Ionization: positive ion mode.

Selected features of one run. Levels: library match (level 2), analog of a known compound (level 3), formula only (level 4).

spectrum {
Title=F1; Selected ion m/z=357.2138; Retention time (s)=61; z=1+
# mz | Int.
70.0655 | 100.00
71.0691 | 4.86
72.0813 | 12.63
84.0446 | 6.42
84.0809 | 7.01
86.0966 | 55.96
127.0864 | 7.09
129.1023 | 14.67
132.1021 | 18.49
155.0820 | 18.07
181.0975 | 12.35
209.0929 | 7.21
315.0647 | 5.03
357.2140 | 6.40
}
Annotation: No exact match. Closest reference: PyroGlu-Pro-Lys, NCCCCC(NC(=O)C1CCCN1C(=O)C1CCC(=O)N1)C(=O)O ([M+H]+ 355.1976), shifted by +2.0157 (+H2). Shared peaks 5, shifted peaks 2. That gives C16H28N4O5 ([M+H]+). The scaffold is a hypothesis.
Peak assignments: 357.2140 C16H29N4O5+ precursor; 209.0929 C10H13N2O3+; 181.0975 C9H13N2O2+; 132.1021 C6H14NO2+; 129.1023 C6H13N2O+; 86.0966 C5H12N+; 84.0809 C5H10N+; 84.0446 C4H6NO+; 72.0813 C4H10N+; 70.0655 C4H8N+

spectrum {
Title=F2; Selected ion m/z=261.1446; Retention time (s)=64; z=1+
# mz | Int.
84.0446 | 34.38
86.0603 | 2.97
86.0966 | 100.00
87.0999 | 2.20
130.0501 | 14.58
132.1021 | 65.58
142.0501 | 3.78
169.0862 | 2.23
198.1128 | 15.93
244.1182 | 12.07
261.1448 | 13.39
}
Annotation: Neutral formula C11H20N2O5 ([M+H]+); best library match gamma-Glutamylleucine, SMILES C(CC(=O)NC(CC(C)C)C(=O)O)C(N)C(=O)O. A positional isomer or stereoisomer could give the same spectrum. Belongs to Organic acids and derivatives / Carboxylic acids and derivatives.
Peak assignments: 261.1448 C11H21N2O5+ precursor; 244.1182 C11H18NO5+ (loss of NH3); 198.1128 C10H16NO3+ (loss of CH5NO2); 169.0862 C9H13O3+ (loss of C2H8N2O2); 142.0501 C6H8NO3+; 132.1021 C6H14NO2+; 130.0501 C5H8NO3+; 86.0966 C5H12N+; 86.0603 C4H8NO+; 84.0446 C4H6NO+

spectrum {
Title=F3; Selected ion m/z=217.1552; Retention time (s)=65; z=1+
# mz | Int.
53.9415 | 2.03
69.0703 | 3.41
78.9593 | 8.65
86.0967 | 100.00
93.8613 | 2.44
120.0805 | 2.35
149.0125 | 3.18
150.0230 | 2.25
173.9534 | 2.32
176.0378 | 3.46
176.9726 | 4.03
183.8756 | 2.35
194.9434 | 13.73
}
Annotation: Likely formula C10H20N2O3 ([M+H]+, ion C10H21N2O3+). Likely class: Carboxylic acids and derivatives. (p = 0.93).
Peak assignments: 86.0967 C5H12N+

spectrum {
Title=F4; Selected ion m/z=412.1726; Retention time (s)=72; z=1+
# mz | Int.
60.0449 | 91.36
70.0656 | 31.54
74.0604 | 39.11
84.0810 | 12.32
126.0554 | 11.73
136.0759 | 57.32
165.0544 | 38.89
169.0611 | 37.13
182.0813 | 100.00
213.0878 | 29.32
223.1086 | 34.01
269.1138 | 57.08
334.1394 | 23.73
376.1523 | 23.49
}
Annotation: Likely formula C18H25N3O8 ([M+H]+, ion C18H26N3O8+). Likely class: Polypeptides. (p = 0.98).
Peak assignments: 334.1394 C16H20N3O5+ (loss of C2H6O3); 269.1138 C12H17N2O5+; 223.1086 C11H15N2O3+; 213.0878 C9H13N2O4+; 182.0813 C9H12NO3+; 169.0611 C7H9N2O3+; 165.0544 C9H9O3+; 136.0759 C8H10NO+; 126.0554 C6H8NO2+; 84.0810 C5H10N+; 74.0604 C3H8NO+; 70.0656 C4H8N+; 60.0449 C2H6NO+

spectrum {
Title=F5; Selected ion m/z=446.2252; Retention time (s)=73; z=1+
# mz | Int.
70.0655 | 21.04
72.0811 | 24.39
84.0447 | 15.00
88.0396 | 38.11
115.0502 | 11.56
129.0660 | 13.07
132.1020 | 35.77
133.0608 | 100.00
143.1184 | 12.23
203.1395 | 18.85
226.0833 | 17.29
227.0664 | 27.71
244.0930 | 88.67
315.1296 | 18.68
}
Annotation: Likely formula C18H31N5O8 ([M+H]+, ion C18H32N5O8+). (p = 0.94).
Structure candidates for C18H31N5O8 [M+H]+, most likely first: CC(C)CC(NC(=O)C(C)NC(=O)C(CCC(N)=O)NC(=O)C(N)CC(=O)O)C(=O)O (in silico), p=11%; CCC(C)C(NC(=O)C(C)NC(=O)C(CCC(N)=O)NC(=O)C(N)CC(=O)O)C(=O)O (in silico), p=4%; other, p=85%
Peak assignments: 315.1296 C12H19N4O6+; 244.0930 C9H14N3O5+; 227.0664 C9H11N2O5+; 226.0833 C9H12N3O4+; 203.1395 C9H19N2O3+; 143.1184 C7H15N2O+; 133.0608 C4H9N2O3+; 132.1020 C6H14NO2+; 129.0660 C5H9N2O2+; 115.0502 C4H7N2O2+; 88.0396 C3H6NO2+; 84.0447 C4H6NO+; 72.0811 C4H10N+; 70.0655 C4H8N+
